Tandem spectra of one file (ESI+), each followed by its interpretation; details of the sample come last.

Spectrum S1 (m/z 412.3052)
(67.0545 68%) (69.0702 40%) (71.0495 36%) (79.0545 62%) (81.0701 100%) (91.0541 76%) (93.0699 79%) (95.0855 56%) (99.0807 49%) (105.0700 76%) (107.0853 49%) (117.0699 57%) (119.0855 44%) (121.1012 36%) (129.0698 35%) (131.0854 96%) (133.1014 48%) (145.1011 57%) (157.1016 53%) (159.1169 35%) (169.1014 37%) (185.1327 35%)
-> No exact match. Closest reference: Limaprost, CCCCC(C)CC(O)C=CC1C(O)CC(=O)C1CCCCC=CC(=O)O ([M+NH4]+ 398.2901), shifted by +14.0157 (+CH2). Likely C23H38O5, observed as [M+NH4]+. The link is tentative. Elutes at 3.8 min.
Peak formulas, by exact mass: 67.0545 = C5H7+; 69.0702 = C5H9+; 79.0545 = C6H7+; 81.0701 = C6H9+; 91.0541 = C7H7+; 93.0699 = C7H9+; 95.0855 = C7H11+; 105.0700 = C8H9+; 107.0853 = C8H11+; 117.0699 = C9H9+; 119.0855 = C9H11+; 121.1012 = C9H13+; 129.0698 = C10H9+; 131.0854 = C10H11+; 133.1014 = C10H13+; 145.1011 = C11H13+; 157.1016 = C12H13+; 159.1169 = C12H15+; 169.1014 = C13H13+

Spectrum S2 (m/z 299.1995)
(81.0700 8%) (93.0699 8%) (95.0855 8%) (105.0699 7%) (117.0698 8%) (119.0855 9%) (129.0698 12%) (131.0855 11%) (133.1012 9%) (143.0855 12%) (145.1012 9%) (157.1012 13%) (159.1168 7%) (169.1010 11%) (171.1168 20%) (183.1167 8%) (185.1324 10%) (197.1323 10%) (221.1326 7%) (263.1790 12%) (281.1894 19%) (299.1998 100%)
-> The ion is C20H27O2+. (p = 1.00). Elutes at 3.8 min.
Peak formulas, by exact mass: 81.0700 = C6H9+; 93.0699 = C7H9+; 95.0855 = C7H11+; 105.0699 = C8H9+; 117.0698 = C9H9+; 119.0855 = C9H11+; 129.0698 = C10H9+; 131.0855 = C10H11+; 133.1012 = C10H13+; 143.0855 = C11H11+; 145.1012 = C11H13+; 157.1012 = C12H13+; 159.1168 = C12H15+; 169.1010 = C13H13+; 171.1168 = C13H15+; 183.1167 = C14H15+; 185.1324 = C14H17+; 197.1323 = C15H17+; 221.1326 = C17H17+ (loss of C3H10O2); 263.1790 = C20H23+ (loss of 2 H2O); 281.1894 = C20H25O+ (loss of H2O); 299.1998 = C20H27O2+ precursor

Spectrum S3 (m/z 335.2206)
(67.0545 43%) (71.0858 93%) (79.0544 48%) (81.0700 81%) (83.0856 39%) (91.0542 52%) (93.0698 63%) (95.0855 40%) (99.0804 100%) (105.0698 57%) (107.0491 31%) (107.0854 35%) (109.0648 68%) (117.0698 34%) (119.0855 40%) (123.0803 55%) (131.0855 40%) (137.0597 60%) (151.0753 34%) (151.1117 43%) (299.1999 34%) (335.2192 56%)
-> Unknown. Elutes at 3.8 min.

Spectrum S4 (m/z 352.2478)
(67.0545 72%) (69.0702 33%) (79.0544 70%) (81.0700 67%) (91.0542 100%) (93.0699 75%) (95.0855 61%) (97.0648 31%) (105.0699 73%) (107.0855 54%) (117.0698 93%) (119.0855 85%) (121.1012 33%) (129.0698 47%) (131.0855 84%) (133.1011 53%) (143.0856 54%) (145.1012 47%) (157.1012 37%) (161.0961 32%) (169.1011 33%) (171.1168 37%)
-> Likely formula C20H30O4 ([M+NH4]+, ion C20H34NO4+). (p = 0.98). Elutes at 3.8 min.
Peak formulas, by exact mass: 67.0545 = C5H7+; 69.0702 = C5H9+; 79.0544 = C6H7+; 81.0700 = C6H9+; 91.0542 = C7H7+; 93.0699 = C7H9+; 95.0855 = C7H11+; 97.0648 = C6H9O+; 105.0699 = C8H9+; 107.0855 = C8H11+; 117.0698 = C9H9+; 119.0855 = C9H11+; 121.1012 = C9H13+; 129.0698 = C10H9+; 131.0855 = C10H11+; 133.1011 = C10H13+; 143.0856 = C11H11+; 145.1012 = C11H13+; 157.1012 = C12H13+; 161.0961 = C11H13O+; 169.1011 = C13H13+; 171.1168 = C13H15+

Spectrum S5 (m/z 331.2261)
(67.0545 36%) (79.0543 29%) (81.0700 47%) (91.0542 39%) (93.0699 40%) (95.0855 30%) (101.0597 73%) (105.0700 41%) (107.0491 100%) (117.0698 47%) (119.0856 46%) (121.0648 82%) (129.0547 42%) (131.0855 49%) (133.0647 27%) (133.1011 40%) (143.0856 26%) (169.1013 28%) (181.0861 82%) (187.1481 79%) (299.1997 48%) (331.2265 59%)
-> The ion is C21H31O3+. (p = 1.00). Elutes at 3.8 min.
Peak formulas, by exact mass: 67.0545 = C5H7+; 79.0543 = C6H7+; 81.0700 = C6H9+; 91.0542 = C7H7+; 93.0699 = C7H9+; 95.0855 = C7H11+; 101.0597 = C5H9O2+; 105.0700 = C8H9+; 107.0491 = C7H7O+; 117.0698 = C9H9+; 119.0856 = C9H11+; 121.0648 = C8H9O+; 129.0547 = C6H9O3+; 131.0855 = C10H11+; 133.0647 = C9H9O+; 133.1011 = C10H13+; 143.0856 = C11H11+; 169.1013 = C13H13+; 181.0861 = C10H13O3+; 187.1481 = C14H19+; 299.1997 = C20H27O2+ (loss of CH4O); 331.2265 = C21H31O3+ precursor

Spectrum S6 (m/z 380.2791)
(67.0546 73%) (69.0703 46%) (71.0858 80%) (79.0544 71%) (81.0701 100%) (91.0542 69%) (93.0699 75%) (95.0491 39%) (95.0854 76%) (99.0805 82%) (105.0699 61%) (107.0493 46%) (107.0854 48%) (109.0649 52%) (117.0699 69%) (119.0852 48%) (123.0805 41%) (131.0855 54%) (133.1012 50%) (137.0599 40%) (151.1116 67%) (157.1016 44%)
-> The ion is C22H38NO4+. (p = 0.99). Elutes at 3.8 min.
Peak formulas, by exact mass: 67.0546 = C5H7+; 69.0703 = C5H9+; 71.0858 = C5H11+; 79.0544 = C6H7+; 81.0701 = C6H9+; 91.0542 = C7H7+; 93.0699 = C7H9+; 95.0491 = C6H7O+; 95.0854 = C7H11+; 99.0805 = C6H11O+; 105.0699 = C8H9+; 107.0493 = C7H7O+; 107.0854 = C8H11+; 109.0649 = C7H9O+; 117.0699 = C9H9+; 119.0852 = C9H11+; 123.0805 = C8H11O+; 131.0855 = C10H11+; 133.1012 = C10H13+; 137.0599 = C8H9O2+; 151.1116 = C10H15O+; 157.1016 = C12H13+

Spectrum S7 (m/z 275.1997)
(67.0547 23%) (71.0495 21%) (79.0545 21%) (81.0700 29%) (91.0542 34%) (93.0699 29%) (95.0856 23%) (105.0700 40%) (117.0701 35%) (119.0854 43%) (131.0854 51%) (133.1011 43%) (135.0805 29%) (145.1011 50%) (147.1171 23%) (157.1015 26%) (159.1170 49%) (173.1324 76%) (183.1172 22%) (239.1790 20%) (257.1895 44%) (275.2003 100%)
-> The ion is C18H27O2+. Likely class: Prenol lipids. (p = 1.00). Elutes at 3.9 min.
Peak formulas, by exact mass: 67.0547 = C5H7+; 71.0495 = C4H7O+; 79.0545 = C6H7+; 81.0700 = C6H9+; 91.0542 = C7H7+; 93.0699 = C7H9+; 95.0856 = C7H11+; 105.0700 = C8H9+; 117.0701 = C9H9+; 119.0854 = C9H11+; 131.0854 = C10H11+; 133.1011 = C10H13+; 135.0805 = C9H11O+; 145.1011 = C11H13+; 147.1171 = C11H15+; 157.1015 = C12H13+; 159.1170 = C12H15+; 173.1324 = C13H17+; 239.1790 = C18H23+ (loss of 2 H2O); 257.1895 = C18H25O+ (loss of H2O); 275.2003 = C18H27O2+ precursor

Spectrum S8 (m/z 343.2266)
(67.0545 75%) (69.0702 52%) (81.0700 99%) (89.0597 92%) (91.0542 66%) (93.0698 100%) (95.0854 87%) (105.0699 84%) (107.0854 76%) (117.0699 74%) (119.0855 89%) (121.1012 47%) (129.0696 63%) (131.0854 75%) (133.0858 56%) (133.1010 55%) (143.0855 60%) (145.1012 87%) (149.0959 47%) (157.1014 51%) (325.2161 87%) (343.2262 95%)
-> The ion is C22H31O3+. (p = 1.00). Elutes at 3.9 min.
Chance of each structure: Iloprost, CC#CCC(C)C(O)C=CC1C(O)CC2CC(=CCCCC(=O)O)CC21 as [M+H-H2O]+: 0.30; 20-(oxiren-2-yl)icosa-11,13,15,17,19-pentaenoic acid, O=C(O)CCCCCCCCCC=CC=CC=CC=CC=CC1=CO1 as [M+H]+: 0.05; C#CC1(OC(C)=O)CCC2C3CCC4=CC(O)CCC4C3CCC21C as [M+H]+: 0.03; other: 0.62
Peak formulas, by exact mass: 67.0545 = C5H7+; 69.0702 = C5H9+; 81.0700 = C6H9+; 91.0542 = C7H7+; 93.0698 = C7H9+; 95.0854 = C7H11+; 105.0699 = C8H9+; 107.0854 = C8H11+; 117.0699 = C9H9+; 119.0855 = C9H11+; 121.1012 = C9H13+; 129.0696 = C10H9+; 131.0854 = C10H11+; 133.1010 = C10H13+; 143.0855 = C11H11+; 145.1012 = C11H13+; 149.0959 = C10H13O+; 157.1014 = C12H13+; 325.2161 = C22H29O2+ (loss of H2O); 343.2262 = C22H31O3+ precursor

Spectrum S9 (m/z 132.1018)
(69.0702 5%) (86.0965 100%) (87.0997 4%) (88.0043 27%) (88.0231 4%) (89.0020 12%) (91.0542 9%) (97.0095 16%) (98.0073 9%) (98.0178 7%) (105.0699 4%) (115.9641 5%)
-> Likely formula C6H13NO2 ([M+H]+, ion C6H14NO2+). Likely class: Carboxylic acids and derivatives. (p = 0.98). Elutes at 4.1 min.
Chance of each structure for C6H13NO2 [M+H]+: Leucine, CC(C)CC(N)C(=O)O: 0.13; Isoleucine, CCC(C)C(N)C(=O)O: 0.06; Norleucine, CCCCC(N)C(=O)O: 0.04; other: 0.77
Peak formulas, by exact mass: 69.0702 = C5H9+ (loss of CH5NO2); 86.0965 = C5H12N+ (loss of CH2O2)

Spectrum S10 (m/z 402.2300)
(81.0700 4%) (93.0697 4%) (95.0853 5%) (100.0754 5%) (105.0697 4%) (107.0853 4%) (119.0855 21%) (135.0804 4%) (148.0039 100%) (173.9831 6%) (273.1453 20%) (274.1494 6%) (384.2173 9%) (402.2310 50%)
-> No confident match or formula. Elutes at 4.1 min.

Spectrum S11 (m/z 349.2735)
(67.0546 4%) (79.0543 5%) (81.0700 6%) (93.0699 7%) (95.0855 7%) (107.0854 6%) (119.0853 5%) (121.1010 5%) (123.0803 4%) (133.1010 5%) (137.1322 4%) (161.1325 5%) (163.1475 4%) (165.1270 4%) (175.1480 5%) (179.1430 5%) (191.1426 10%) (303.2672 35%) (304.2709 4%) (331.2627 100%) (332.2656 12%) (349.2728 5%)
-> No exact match. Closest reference: FA 18:2;O3 ([M+H-2H2O]+ 293.2111), shifted by +56.0626 (+C4H8). Ion formula C22H37O3+. Treat the relationship as a lead only. Elutes at 4.1 min.
Peak formulas, by exact mass: 67.0546 = C5H7+; 79.0543 = C6H7+; 81.0700 = C6H9+; 93.0699 = C7H9+; 95.0855 = C7H11+; 107.0854 = C8H11+; 119.0853 = C9H11+; 121.1010 = C9H13+; 123.0803 = C8H11O+; 133.1010 = C10H13+; 137.1322 = C10H17+; 161.1325 = C12H17+; 163.1475 = C12H19+; 165.1270 = C11H17O+; 175.1480 = C13H19+; 179.1430 = C12H19O+; 191.1426 = C13H19O+; 303.2672 = C21H35O+ (loss of CH2O2); 331.2627 = C22H35O2+ (loss of H2O); 349.2728 = C22H37O3+ precursor

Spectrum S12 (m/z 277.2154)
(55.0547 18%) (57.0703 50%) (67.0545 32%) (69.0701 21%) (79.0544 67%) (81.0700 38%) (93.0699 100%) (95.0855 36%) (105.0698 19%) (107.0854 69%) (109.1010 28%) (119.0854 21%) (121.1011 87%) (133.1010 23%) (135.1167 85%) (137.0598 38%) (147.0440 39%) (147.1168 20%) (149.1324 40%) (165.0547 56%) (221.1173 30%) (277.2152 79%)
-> The ion is C18H29O2+. Likely class: Fatty Acyls. (p = 1.00). Elutes at 4.2 min.
Peak formulas, by exact mass: 55.0547 = C4H7+; 57.0703 = C4H9+; 67.0545 = C5H7+; 69.0701 = C5H9+; 79.0544 = C6H7+; 81.0700 = C6H9+; 93.0699 = C7H9+; 95.0855 = C7H11+; 105.0698 = C8H9+; 107.0854 = C8H11+; 109.1010 = C8H13+; 119.0854 = C9H11+; 121.1011 = C9H13+; 133.1010 = C10H13+; 135.1167 = C10H15+; 137.0598 = C8H9O2+; 147.1168 = C11H15+; 149.1324 = C11H17+; 277.2152 = C18H29O2+ precursor

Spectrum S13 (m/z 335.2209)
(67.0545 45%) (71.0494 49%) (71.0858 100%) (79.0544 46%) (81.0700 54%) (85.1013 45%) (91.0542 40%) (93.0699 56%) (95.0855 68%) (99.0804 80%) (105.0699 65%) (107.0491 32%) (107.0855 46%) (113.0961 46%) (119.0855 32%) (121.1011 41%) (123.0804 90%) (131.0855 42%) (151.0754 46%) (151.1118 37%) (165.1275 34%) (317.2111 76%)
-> The ion is C20H31O4+. (p = 1.00). Elutes at 4.3 min.
Peak formulas, by exact mass: 67.0545 = C5H7+; 71.0494 = C4H7O+; 71.0858 = C5H11+; 79.0544 = C6H7+; 81.0700 = C6H9+; 85.1013 = C6H13+; 91.0542 = C7H7+; 93.0699 = C7H9+; 95.0855 = C7H11+; 99.0804 = C6H11O+; 105.0699 = C8H9+; 107.0491 = C7H7O+; 107.0855 = C8H11+; 113.0961 = C7H13O+; 119.0855 = C9H11+; 121.1011 = C9H13+; 123.0804 = C8H11O+; 131.0855 = C10H11+; 151.0754 = C9H11O2+; 151.1118 = C10H15O+; 165.1275 = C11H17O+; 317.2111 = C20H29O3+ (loss of H2O)

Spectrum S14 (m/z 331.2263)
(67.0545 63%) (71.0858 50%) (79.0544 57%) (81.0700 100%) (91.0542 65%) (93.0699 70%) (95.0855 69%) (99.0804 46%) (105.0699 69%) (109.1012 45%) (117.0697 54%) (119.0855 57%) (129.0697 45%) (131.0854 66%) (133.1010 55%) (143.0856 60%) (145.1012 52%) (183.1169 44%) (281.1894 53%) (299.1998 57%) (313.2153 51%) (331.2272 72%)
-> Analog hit: FA 20:4;O | [M+H-H2O]+ | delta +27.9949 | +CO. Ion formula C21H31O3+. The link is tentative. Elutes at 4.3 min.
Peak formulas, by exact mass: 67.0545 = C5H7+; 71.0858 = C5H11+; 79.0544 = C6H7+; 81.0700 = C6H9+; 91.0542 = C7H7+; 93.0699 = C7H9+; 95.0855 = C7H11+; 99.0804 = C6H11O+; 105.0699 = C8H9+; 109.1012 = C8H13+; 117.0697 = C9H9+; 119.0855 = C9H11+; 129.0697 = C10H9+; 131.0854 = C10H11+; 133.1010 = C10H13+; 143.0856 = C11H11+; 145.1012 = C11H13+; 183.1169 = C14H15+; 313.2153 = C21H29O2+ (loss of H2O); 331.2272 = C21H31O3+ precursor

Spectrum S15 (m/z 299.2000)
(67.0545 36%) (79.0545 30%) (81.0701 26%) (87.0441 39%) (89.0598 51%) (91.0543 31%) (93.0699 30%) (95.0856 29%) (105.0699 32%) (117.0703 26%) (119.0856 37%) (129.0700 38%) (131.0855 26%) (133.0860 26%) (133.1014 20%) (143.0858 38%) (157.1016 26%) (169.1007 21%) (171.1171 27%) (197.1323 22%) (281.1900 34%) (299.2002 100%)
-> The ion is C20H27O2+. (p = 1.00). Elutes at 4.3 min.
Peak formulas, by exact mass: 67.0545 = C5H7+; 79.0545 = C6H7+; 81.0701 = C6H9+; 87.0441 = C4H7O2+; 91.0543 = C7H7+; 93.0699 = C7H9+; 95.0856 = C7H11+; 105.0699 = C8H9+; 117.0703 = C9H9+; 119.0856 = C9H11+; 129.0700 = C10H9+; 131.0855 = C10H11+; 133.1014 = C10H13+; 143.0858 = C11H11+; 157.1016 = C12H13+; 169.1007 = C13H13+; 171.1171 = C13H15+; 197.1323 = C15H17+; 281.1900 = C20H25O+ (loss of H2O); 299.2002 = C20H27O2+ precursor

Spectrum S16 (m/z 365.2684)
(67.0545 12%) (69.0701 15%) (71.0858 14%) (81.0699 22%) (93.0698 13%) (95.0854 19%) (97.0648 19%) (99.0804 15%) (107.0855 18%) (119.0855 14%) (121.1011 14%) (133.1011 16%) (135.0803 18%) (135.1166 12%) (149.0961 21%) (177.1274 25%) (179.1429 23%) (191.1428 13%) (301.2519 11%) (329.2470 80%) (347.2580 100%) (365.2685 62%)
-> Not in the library, but it fragments like 6-Oxocativic acid (CC1=CC(=O)C2C(C)(C)CCCC2(C)C1CCC(C)CC(=O)O) offset by +44.0262 = +C2H4O. That gives C22H36O4 ([M+H]+). Treat the relationship as a lead only. Elutes at 4.3 min.
Peak formulas, by exact mass: 81.0699 = C6H9+; 93.0698 = C7H9+; 95.0854 = C7H11+; 97.0648 = C6H9O+; 107.0855 = C8H11+; 119.0855 = C9H11+; 121.1011 = C9H13+; 133.1011 = C10H13+; 135.0803 = C9H11O+; 135.1166 = C10H15+; 149.0961 = C10H13O+; 177.1274 = C12H17O+; 179.1429 = C12H19O+; 191.1428 = C13H19O+; 301.2519 = C21H33O+ (loss of CH2O2 + H2O); 329.2470 = C22H33O2+ (loss of 2 H2O); 347.2580 = C22H35O3+ (loss of H2O); 365.2685 = C22H37O4+ precursor

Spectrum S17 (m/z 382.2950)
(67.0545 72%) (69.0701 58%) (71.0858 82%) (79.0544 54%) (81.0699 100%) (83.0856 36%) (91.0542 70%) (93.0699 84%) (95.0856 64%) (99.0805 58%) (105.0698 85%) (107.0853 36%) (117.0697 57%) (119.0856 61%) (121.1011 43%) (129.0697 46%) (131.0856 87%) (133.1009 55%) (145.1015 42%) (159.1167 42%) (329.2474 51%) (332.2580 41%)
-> The ion is C22H40NO4+. (p = 1.00). Elutes at 4.4 min.
Peak formulas, by exact mass: 67.0545 = C5H7+; 69.0701 = C5H9+; 71.0858 = C5H11+; 79.0544 = C6H7+; 81.0699 = C6H9+; 83.0856 = C6H11+; 91.0542 = C7H7+; 93.0699 = C7H9+; 95.0856 = C7H11+; 99.0805 = C6H11O+; 105.0698 = C8H9+; 107.0853 = C8H11+; 117.0697 = C9H9+; 119.0856 = C9H11+; 121.1011 = C9H13+; 129.0697 = C10H9+; 131.0856 = C10H11+; 133.1009 = C10H13+; 145.1015 = C11H13+; 159.1167 = C12H15+; 329.2474 = C22H33O2+ (loss of 2 H2O + NH3); 332.2580 = C21H34NO2+ (loss of CH6O2)

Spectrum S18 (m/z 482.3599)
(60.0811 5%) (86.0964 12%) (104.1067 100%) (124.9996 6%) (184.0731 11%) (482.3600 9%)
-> LPC O-16:0, C24H52NO6P, [M+H]+ (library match). Belongs to ether lysophosphatidylcholine. Elutes at 4.4 min.
Peak formulas, by exact mass: 60.0811 = C3H10N+; 86.0964 = C5H12N+; 104.1067 = C5H14NO+; 124.9996 = C2H6O4P+; 184.0731 = C5H15NO4P+; 482.3600 = C24H53NO6P+ precursor

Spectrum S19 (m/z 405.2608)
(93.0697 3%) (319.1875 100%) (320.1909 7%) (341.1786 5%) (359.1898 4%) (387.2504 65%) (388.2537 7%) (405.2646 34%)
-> Likely formula C22H38O5 ([M+Na]+, ion C22H38NaO5+). (p = 0.90). Elutes at 4.5 min.
Peak formulas, by exact mass: 319.1875 = C17H28NaO4+ (loss of C5H10O); 387.2504 = C22H36NaO4+ (loss of H2O); 405.2646 = C22H38NaO5+ precursor

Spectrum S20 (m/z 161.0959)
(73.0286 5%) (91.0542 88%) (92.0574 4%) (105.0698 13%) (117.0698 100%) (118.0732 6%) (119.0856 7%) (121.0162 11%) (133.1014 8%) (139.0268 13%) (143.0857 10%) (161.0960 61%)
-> The ion is C11H13O+. (p = 1.00). Elutes at 4.5 min.
Chance of each structure: 5-phenylvaleric acid, O=C(O)CCCCc1ccccc1 as [M+H-H2O]+: 0.06; 3-Phenylpent-4-enal, C=CC(CC=O)c1ccccc1 as [M+H]+: 0.06; 5-hydroxy-5-phenylpentanal, O=CCCCC(O)c1ccccc1 as [M+H-H2O]+: 0.04; other: 0.84
Peak formulas, by exact mass: 91.0542 = C7H7+ (loss of C4H6O); 105.0698 = C8H9+ (loss of C3H4O); 117.0698 = C9H9+ (loss of C2H4O); 119.0856 = C9H11+ (loss of C2H2O); 133.1014 = C10H13+ (loss of CO); 143.0857 = C11H11+ (loss of H2O); 161.0960 = C11H13O+ precursor

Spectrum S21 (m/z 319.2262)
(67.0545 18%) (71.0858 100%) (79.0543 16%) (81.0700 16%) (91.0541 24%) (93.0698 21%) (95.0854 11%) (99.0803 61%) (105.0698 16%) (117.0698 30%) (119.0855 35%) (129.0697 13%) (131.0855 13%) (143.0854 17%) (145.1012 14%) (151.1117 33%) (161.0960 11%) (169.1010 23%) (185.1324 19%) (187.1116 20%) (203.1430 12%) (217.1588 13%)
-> The ion is C20H31O3+. (p = 1.00). Elutes at 4.5 min.
Peak formulas, by exact mass: 67.0545 = C5H7+; 71.0858 = C5H11+; 79.0543 = C6H7+; 81.0700 = C6H9+; 91.0541 = C7H7+; 93.0698 = C7H9+; 95.0854 = C7H11+; 99.0803 = C6H11O+; 105.0698 = C8H9+; 117.0698 = C9H9+; 119.0855 = C9H11+; 129.0697 = C10H9+; 131.0855 = C10H11+; 143.0854 = C11H11+; 145.1012 = C11H13+; 151.1117 = C10H15O+; 161.0960 = C11H13O+; 169.1010 = C13H13+; 185.1324 = C14H17+; 187.1116 = C13H15O+; 203.1430 = C14H19O+; 217.1588 = C15H21O+

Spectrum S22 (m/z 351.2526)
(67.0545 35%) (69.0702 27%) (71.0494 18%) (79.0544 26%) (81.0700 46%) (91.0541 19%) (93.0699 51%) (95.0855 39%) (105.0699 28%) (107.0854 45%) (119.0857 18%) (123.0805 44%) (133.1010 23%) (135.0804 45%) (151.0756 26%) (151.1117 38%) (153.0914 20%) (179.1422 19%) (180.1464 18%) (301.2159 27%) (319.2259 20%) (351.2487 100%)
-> No confident match or formula. Elutes at 4.6 min.

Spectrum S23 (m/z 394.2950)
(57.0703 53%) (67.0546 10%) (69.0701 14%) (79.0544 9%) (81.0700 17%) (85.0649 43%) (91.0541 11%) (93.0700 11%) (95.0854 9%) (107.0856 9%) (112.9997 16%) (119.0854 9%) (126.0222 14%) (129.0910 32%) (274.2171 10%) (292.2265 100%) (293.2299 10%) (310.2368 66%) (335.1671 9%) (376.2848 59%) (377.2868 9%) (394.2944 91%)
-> The ion is C23H40NO4+. (p = 0.98). Elutes at 4.6 min.
Peak formulas, by exact mass: 57.0703 = C4H9+; 67.0546 = C5H7+; 69.0701 = C5H9+; 79.0544 = C6H7+; 81.0700 = C6H9+; 85.0649 = C5H9O+; 91.0541 = C7H7+; 93.0700 = C7H9+; 95.0854 = C7H11+; 107.0856 = C8H11+; 119.0854 = C9H11+; 129.0910 = C7H13O2+; 274.2171 = C18H28NO+; 292.2265 = C18H30NO2+; 310.2368 = C18H32NO3+ (loss of C5H8O); 376.2848 = C23H38NO3+ (loss of H2O); 394.2944 = C23H40NO4+ precursor

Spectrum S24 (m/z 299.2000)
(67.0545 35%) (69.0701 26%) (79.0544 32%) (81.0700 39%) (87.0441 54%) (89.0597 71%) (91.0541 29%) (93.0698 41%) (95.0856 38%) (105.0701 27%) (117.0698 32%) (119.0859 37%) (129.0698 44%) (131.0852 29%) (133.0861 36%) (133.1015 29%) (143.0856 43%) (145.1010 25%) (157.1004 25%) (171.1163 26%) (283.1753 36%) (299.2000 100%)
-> The ion is C20H27O2+. (p = 1.00). Elutes at 4.6 min.
Peak formulas, by exact mass: 67.0545 = C5H7+; 69.0701 = C5H9+; 79.0544 = C6H7+; 81.0700 = C6H9+; 87.0441 = C4H7O2+; 91.0541 = C7H7+; 93.0698 = C7H9+; 95.0856 = C7H11+; 105.0701 = C8H9+; 117.0698 = C9H9+; 119.0859 = C9H11+; 129.0698 = C10H9+; 131.0852 = C10H11+; 133.1015 = C10H13+; 143.0856 = C11H11+; 145.1010 = C11H13+; 157.1004 = C12H13+; 171.1163 = C13H15+; 299.2000 = C20H27O2+ precursor

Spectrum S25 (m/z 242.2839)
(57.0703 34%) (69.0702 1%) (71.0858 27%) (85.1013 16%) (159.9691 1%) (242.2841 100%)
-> The ion is C16H36N+. Likely class: Organonitrogen compounds. (p = 1.00). Elutes at 4.6 min.
Peak formulas, by exact mass: 57.0703 = C4H9+; 71.0858 = C5H11+; 85.1013 = C6H13+; 242.2841 = C16H36N+ precursor

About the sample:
Source given for the study: environmental samples
Instrument: Q Exactive
Preparation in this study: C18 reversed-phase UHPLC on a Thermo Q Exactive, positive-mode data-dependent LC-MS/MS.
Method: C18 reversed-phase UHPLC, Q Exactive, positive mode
Study: EMP 500 Metabolomics
Tags: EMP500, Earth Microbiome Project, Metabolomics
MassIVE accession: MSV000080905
